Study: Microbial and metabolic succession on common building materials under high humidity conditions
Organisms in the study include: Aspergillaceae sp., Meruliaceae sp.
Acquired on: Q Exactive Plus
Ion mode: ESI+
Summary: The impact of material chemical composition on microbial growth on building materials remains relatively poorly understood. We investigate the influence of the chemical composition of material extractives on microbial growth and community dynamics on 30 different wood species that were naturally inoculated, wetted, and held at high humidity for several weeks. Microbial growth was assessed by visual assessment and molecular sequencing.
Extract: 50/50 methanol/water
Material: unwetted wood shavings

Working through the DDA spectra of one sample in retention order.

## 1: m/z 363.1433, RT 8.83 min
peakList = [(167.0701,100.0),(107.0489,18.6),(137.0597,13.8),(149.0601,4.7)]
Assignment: Composition C19H23O7+; not identified further. Confidence 0.96.
Peak formulas, by exact mass: m/z 167.0701 C9H11O3+; m/z 149.0601 C9H9O2+; m/z 137.0597 C8H9O2+; m/z 107.0489 C7H7O+

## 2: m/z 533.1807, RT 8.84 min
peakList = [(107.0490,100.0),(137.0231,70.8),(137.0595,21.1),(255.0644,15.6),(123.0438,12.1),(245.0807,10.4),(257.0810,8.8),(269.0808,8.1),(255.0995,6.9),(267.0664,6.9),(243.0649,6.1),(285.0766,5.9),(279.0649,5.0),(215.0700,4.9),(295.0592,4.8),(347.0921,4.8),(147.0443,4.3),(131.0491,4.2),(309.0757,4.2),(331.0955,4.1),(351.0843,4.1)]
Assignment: Likely formula C30H28O9 ([M+H]+, ion C30H29O9+). Confidence 0.97.
Peak formulas, by exact mass: m/z 351.0843 C20H15O6+; m/z 347.0921 C21H15O5+; m/z 331.0955 C21H15O4+; m/z 309.0757 C18H13O5+; m/z 295.0592 C17H11O5+; m/z 285.0766 C16H13O5+; m/z 279.0649 C17H11O4+; m/z 269.0808 C16H13O4+; m/z 257.0810 C15H13O4+; m/z 255.0644 C15H11O4+; m/z 245.0807 C14H13O4+; m/z 243.0649 C14H11O4+; m/z 215.0700 C13H11O3+; m/z 147.0443 C9H7O2+; m/z 137.0595 C8H9O2+; m/z 137.0231 C7H5O3+; m/z 131.0491 C9H7O+; m/z 123.0438 C7H7O2+; m/z 107.0490 C7H7O+

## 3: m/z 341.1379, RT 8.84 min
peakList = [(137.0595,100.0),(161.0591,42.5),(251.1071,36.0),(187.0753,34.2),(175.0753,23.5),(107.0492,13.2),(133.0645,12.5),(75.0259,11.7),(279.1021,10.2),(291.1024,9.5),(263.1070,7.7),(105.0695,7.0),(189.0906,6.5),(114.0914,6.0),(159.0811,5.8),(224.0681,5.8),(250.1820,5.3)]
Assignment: Composition C20H21O5+; not identified further. Confidence 1.00.
Peak formulas, by exact mass: m/z 291.1024 C19H15O3+ (loss of CH6O2); m/z 279.1021 C18H15O3+ (loss of C2H6O2); m/z 263.1070 C18H15O2+ (loss of C2H6O3); m/z 251.1071 C17H15O2+ (loss of C3H6O3); m/z 189.0906 C12H13O2+; m/z 187.0753 C12H11O2+; m/z 175.0753 C11H11O2+; m/z 161.0591 C10H9O2+; m/z 159.0811 C11H11O+; m/z 137.0595 C8H9O2+; m/z 133.0645 C9H9O+; m/z 107.0492 C7H7O+; m/z 105.0695 C8H9+

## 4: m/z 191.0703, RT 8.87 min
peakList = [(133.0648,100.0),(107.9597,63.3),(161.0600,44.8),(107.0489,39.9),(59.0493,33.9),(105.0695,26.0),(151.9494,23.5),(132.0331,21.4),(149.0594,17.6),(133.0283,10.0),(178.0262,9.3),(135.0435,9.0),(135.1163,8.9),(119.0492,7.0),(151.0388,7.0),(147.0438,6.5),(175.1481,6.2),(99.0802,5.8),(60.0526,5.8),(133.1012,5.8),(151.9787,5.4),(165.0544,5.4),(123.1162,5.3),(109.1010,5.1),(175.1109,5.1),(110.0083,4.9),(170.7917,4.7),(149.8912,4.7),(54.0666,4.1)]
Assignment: Composition C11H11O3+; not identified further. Confidence 1.00.
Peak formulas, by exact mass: m/z 165.0544 C9H9O3+ (loss of C2H2); m/z 161.0600 C10H9O2+ (loss of CH2O); m/z 151.0388 C8H7O3+ (loss of C3H4); m/z 149.0594 C9H9O2+ (loss of C2H2O); m/z 147.0438 C9H7O2+ (loss of C2H4O); m/z 135.0435 C8H7O2+ (loss of C3H4O); m/z 133.0648 C9H9O+ (loss of C2H2O2); m/z 133.0283 C8H5O2+ (loss of C3H6O); m/z 119.0492 C8H7O+ (loss of C3H4O2); m/z 107.0489 C7H7O+ (loss of C4H4O2); m/z 105.0695 C8H9+ (loss of C3H2O3); m/z 59.0493 C3H7O+

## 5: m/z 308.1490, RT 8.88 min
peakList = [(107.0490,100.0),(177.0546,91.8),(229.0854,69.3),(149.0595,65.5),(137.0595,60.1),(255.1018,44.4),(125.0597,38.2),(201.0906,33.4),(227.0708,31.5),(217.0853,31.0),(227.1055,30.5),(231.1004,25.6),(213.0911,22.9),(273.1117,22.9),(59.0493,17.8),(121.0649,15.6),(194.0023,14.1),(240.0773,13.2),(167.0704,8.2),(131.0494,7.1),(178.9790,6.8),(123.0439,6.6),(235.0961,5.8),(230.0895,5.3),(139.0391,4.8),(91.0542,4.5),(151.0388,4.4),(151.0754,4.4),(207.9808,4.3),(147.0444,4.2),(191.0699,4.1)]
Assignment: Likely formula C16H18O5 ([M+NH4]+, ion C16H22NO5+). Confidence 0.99.
Peak formulas, by exact mass: m/z 273.1117 C16H17O4+ (loss of H2O + NH3); m/z 255.1018 C16H15O3+ (loss of 2 H2O + NH3); m/z 240.0773 C15H12O3+•; m/z 235.0961 C13H15O4+ (loss of C3H7NO); m/z 231.1004 C14H15O3+ (loss of C2H7NO2); m/z 229.0854 C14H13O3+ (loss of C2H9NO2); m/z 227.1055 C15H15O2+ (loss of CH7NO3); m/z 227.0708 C14H11O3+ (loss of C2H11NO2); m/z 217.0853 C13H13O3+ (loss of C3H9NO2); m/z 213.0911 C14H13O2+ (loss of C2H9NO3); m/z 201.0906 C13H13O2+; m/z 191.0699 C11H11O3+; m/z 177.0546 C10H9O3+; m/z 167.0704 C9H11O3+; m/z 151.0754 C9H11O2+; m/z 151.0388 C8H7O3+; m/z 149.0595 C9H9O2+; m/z 147.0444 C9H7O2+; m/z 139.0391 C7H7O3+; m/z 137.0595 C8H9O2+; m/z 131.0494 C9H7O+; m/z 125.0597 C7H9O2+; m/z 123.0439 C7H7O2+; m/z 121.0649 C8H9O+; m/z 107.0490 C7H7O+; m/z 91.0542 C7H7+; m/z 59.0493 C3H7O+

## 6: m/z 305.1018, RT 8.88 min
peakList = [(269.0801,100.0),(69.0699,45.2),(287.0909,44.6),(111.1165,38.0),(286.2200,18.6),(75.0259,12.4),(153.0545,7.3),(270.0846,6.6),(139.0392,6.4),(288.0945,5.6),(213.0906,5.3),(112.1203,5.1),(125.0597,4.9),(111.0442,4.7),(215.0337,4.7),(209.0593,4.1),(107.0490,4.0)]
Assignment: Likely formula C16H16O6 ([M+H]+, ion C16H17O6+). Confidence 0.79.
Peak formulas, by exact mass: m/z 287.0909 C16H15O5+ (loss of H2O); m/z 269.0801 C16H13O4+ (loss of 2 H2O); m/z 215.0337 C12H7O4+ (loss of C4H10O2); m/z 213.0906 C14H13O2+ (loss of C2H4O4); m/z 209.0593 C14H9O2+ (loss of C2H8O4); m/z 153.0545 C8H9O3+; m/z 139.0392 C7H7O3+; m/z 125.0597 C7H9O2+; m/z 111.0442 C6H7O2+; m/z 107.0490 C7H7O+; m/z 69.0699 C5H9+

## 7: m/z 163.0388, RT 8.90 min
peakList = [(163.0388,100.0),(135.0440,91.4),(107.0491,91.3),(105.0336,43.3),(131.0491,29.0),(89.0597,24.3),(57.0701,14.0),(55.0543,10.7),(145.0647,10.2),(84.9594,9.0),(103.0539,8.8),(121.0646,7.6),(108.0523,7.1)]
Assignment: Composition C9H7O3+; not identified further. Confidence 1.00.
Peak formulas, by exact mass: m/z 163.0388 C9H7O3+ precursor; m/z 135.0440 C8H7O2+ (loss of CO); m/z 107.0491 C7H7O+ (loss of C2O2); m/z 105.0336 C7H5O+ (loss of C2H2O2)

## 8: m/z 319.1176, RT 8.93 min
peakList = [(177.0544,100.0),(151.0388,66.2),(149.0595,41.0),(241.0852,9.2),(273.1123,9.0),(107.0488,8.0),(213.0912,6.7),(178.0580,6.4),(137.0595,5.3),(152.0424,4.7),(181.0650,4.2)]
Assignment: Likely formula C17H18O6 ([M+H]+, ion C17H19O6+). Confidence 0.99.
Peak formulas, by exact mass: m/z 273.1123 C16H17O4+ (loss of CH2O2); m/z 241.0852 C15H13O3+ (loss of C2H6O3); m/z 213.0912 C14H13O2+; m/z 181.0650 C13H9O+; m/z 177.0544 C10H9O3+; m/z 151.0388 C8H7O3+; m/z 149.0595 C9H9O2+; m/z 137.0595 C8H9O2+; m/z 107.0488 C7H7O+
Possible structures for C17H18O6 [M+H]+ (probability): 41% COc1cc(C(=O)C(CO)c2ccc(O)c(OC)c2)ccc1O; 18% Erone, COc1cc(C(=O)C(CO)Oc2ccccc2OC)ccc1O; 7% COc1ccc(C(=O)C(O)Cc2ccc(O)c(OC)c2)c(O)c1; 4% COc1ccc(O)c(C(=O)C(CO)c2ccc(OC)c(O)c2)c1; 30% other

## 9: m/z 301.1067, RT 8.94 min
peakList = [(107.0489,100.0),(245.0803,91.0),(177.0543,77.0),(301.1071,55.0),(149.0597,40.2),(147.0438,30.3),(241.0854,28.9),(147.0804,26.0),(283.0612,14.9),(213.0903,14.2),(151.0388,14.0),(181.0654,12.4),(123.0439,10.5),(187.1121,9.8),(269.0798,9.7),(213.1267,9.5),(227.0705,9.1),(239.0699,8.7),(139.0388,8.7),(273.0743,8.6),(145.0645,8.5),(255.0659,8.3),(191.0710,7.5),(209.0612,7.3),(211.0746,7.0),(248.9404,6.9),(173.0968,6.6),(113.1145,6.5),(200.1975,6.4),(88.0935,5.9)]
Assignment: Composition C17H17O5+; not identified further. Confidence 0.99.
Peak formulas, by exact mass: m/z 301.1071 C17H17O5+ precursor; m/z 273.0743 C15H13O5+ (loss of C2H4); m/z 269.0798 C16H13O4+ (loss of CH4O); m/z 255.0659 C15H11O4+ (loss of C2H6O); m/z 245.0803 C14H13O4+ (loss of C3H4O); m/z 241.0854 C15H13O3+ (loss of C2H4O2); m/z 239.0699 C15H11O3+ (loss of C2H6O2); m/z 227.0705 C14H11O3+ (loss of C3H6O2); m/z 213.1267 C15H17O+ (loss of C2O4); m/z 213.0903 C14H13O2+ (loss of C3H4O3); m/z 211.0746 C14H11O2+ (loss of C3H6O3); m/z 191.0710 C11H11O3+; m/z 187.1121 C13H15O+; m/z 181.0654 C13H9O+; m/z 177.0543 C10H9O3+; m/z 173.0968 C12H13O+; m/z 151.0388 C8H7O3+; m/z 149.0597 C9H9O2+; m/z 147.0804 C10H11O+; m/z 147.0438 C9H7O2+; m/z 145.0645 C10H9O+; m/z 139.0388 C7H7O3+; m/z 123.0439 C7H7O2+; m/z 107.0489 C7H7O+

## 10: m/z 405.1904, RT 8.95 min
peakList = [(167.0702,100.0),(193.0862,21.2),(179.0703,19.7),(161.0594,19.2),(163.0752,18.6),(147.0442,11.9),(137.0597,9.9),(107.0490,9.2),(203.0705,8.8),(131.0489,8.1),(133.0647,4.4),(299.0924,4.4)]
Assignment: Composition C22H29O7+; not identified further. Confidence 1.00.
Peak formulas, by exact mass: m/z 203.0705 C12H11O3+; m/z 193.0862 C11H13O3+; m/z 179.0703 C10H11O3+; m/z 167.0702 C9H11O3+; m/z 163.0752 C10H11O2+; m/z 161.0594 C10H9O2+; m/z 147.0442 C9H7O2+; m/z 137.0597 C8H9O2+; m/z 133.0647 C9H9O+; m/z 131.0489 C9H7O+; m/z 107.0490 C7H7O+

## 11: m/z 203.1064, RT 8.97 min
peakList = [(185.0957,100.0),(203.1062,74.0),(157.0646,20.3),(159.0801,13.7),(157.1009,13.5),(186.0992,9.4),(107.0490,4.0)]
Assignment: Composition C13H15O2+; not identified further. Confidence 1.00.
Peak formulas, by exact mass: m/z 203.1062 C13H15O2+ precursor; m/z 185.0957 C13H13O+ (loss of H2O); m/z 159.0801 C11H11O+ (loss of C2H4O); m/z 157.1009 C12H13+ (loss of CH2O2); m/z 157.0646 C11H9O+ (loss of C2H6O); m/z 107.0490 C7H7O+ (loss of C6H8O)

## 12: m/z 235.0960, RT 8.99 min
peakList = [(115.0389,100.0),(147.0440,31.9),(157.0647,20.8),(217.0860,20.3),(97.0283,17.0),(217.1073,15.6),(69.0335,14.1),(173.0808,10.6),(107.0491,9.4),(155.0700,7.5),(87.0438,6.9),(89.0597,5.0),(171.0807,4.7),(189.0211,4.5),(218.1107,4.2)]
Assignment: Composition C13H15O4+; not identified further. Possibly formed in the source. Confidence 0.98.
Peak formulas, by exact mass: m/z 217.0860 C13H13O3+ (loss of H2O); m/z 171.0807 C12H11O+ (loss of CH2O2 + H2O); m/z 157.0647 C11H9O+ (loss of C2H6O3); m/z 155.0700 C8H11O3+ (loss of C5H4O); m/z 147.0440 C9H7O2+ (loss of C4H8O2); m/z 115.0389 C5H7O3+; m/z 107.0491 C7H7O+; m/z 97.0283 C5H5O2+; m/z 89.0597 C4H9O2+; m/z 87.0438 C4H7O2+; m/z 69.0335 C4H5O+

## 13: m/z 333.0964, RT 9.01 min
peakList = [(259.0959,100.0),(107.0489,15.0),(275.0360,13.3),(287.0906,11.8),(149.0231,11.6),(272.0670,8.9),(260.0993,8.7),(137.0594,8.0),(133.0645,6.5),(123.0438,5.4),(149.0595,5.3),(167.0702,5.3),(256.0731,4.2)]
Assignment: Likely formula C17H16O7 ([M+H]+, ion C17H17O7+). Confidence 0.99.
Peak formulas, by exact mass: m/z 287.0906 C16H15O5+ (loss of CH2O2); m/z 259.0959 C15H15O4+ (loss of C2H2O3); m/z 167.0702 C9H11O3+; m/z 149.0595 C9H9O2+; m/z 149.0231 C8H5O3+; m/z 137.0594 C8H9O2+; m/z 133.0645 C9H9O+; m/z 123.0438 C7H7O2+; m/z 107.0489 C7H7O+

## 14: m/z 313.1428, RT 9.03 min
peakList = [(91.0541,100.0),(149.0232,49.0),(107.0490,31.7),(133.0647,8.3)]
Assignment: Composition C19H21O4+; not identified further. Confidence 1.00.
Peak formulas, by exact mass: m/z 149.0232 C8H5O3+; m/z 133.0647 C9H9O+; m/z 107.0490 C7H7O+; m/z 91.0541 C7H7+

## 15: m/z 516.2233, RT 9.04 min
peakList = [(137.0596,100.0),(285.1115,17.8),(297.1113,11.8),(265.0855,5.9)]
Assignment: Likely formula C27H30O9 ([M+NH4]+, ion C27H34NO9+). Confidence 0.94.
Peak formulas, by exact mass: m/z 297.1113 C18H17O4+; m/z 285.1115 C17H17O4+; m/z 265.0855 C17H13O3+; m/z 137.0596 C8H9O2+
Possible structures for C27H30O9 [M+NH4]+ (probability): 45% COc1cc(C(CO)C(O)c2cc(OC)c3c(c2)C(CO)C(c2ccc(O)c(OC)c2)O3)ccc1O; 55% other

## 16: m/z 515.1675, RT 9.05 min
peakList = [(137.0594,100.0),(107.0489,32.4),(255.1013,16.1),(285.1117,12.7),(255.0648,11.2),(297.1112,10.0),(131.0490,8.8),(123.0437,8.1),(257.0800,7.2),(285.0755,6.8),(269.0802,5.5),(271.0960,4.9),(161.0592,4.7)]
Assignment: Likely formula C30H26O8 ([M+H]+, ion C30H27O8+). Confidence 0.94.
Peak formulas, by exact mass: m/z 297.1112 C18H17O4+; m/z 285.1117 C17H17O4+; m/z 285.0755 C16H13O5+; m/z 271.0960 C16H15O4+; m/z 269.0802 C16H13O4+; m/z 257.0800 C15H13O4+; m/z 255.1013 C16H15O3+; m/z 255.0648 C15H11O4+; m/z 161.0592 C10H9O2+; m/z 137.0594 C8H9O2+; m/z 131.0490 C9H7O+; m/z 123.0437 C7H7O2+; m/z 107.0489 C7H7O+

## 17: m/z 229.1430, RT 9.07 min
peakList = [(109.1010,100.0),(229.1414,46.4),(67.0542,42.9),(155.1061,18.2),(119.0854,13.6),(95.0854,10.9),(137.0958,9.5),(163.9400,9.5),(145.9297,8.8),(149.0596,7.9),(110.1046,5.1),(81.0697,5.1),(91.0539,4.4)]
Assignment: Likely formula C12H20O4 ([M+H]+, ion C12H21O4+). Confidence 0.92.
Peak formulas, by exact mass: m/z 229.1414 C12H21O4+ precursor; m/z 155.1061 C9H15O2+ (loss of C3H6O2); m/z 149.0596 C9H9O2+ (loss of C3H12O2); m/z 137.0958 C9H13O+ (loss of C3H8O3); m/z 119.0854 C9H11+; m/z 109.1010 C8H13+; m/z 95.0854 C7H11+; m/z 91.0539 C7H7+; m/z 81.0697 C6H9+; m/z 67.0542 C5H7+

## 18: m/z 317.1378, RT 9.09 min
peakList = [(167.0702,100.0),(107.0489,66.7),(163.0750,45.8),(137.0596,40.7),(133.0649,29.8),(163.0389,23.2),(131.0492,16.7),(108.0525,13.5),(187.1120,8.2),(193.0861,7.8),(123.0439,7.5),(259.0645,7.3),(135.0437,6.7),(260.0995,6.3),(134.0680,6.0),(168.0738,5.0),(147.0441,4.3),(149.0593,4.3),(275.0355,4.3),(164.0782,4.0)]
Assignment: Likely formula C18H20O5 ([M+H]+, ion C18H21O5+). Confidence 0.97.
Peak formulas, by exact mass: m/z 193.0861 C11H13O3+; m/z 187.1120 C13H15O+; m/z 167.0702 C9H11O3+; m/z 163.0750 C10H11O2+; m/z 163.0389 C9H7O3+; m/z 149.0593 C9H9O2+; m/z 147.0441 C9H7O2+; m/z 137.0596 C8H9O2+; m/z 135.0437 C8H7O2+; m/z 133.0649 C9H9O+; m/z 131.0492 C9H7O+; m/z 123.0439 C7H7O2+; m/z 107.0489 C7H7O+
Possible structures for C18H20O5 [M+H]+ (probability): 20% Sequosempervirin B, COc1cc(C(C=Cc2ccc(O)cc2)C(O)CO)ccc1O; 3% COc1ccc2c(c1)OC(c1ccc(O)cc1)C(OC)C2OC (in silico); 77% other
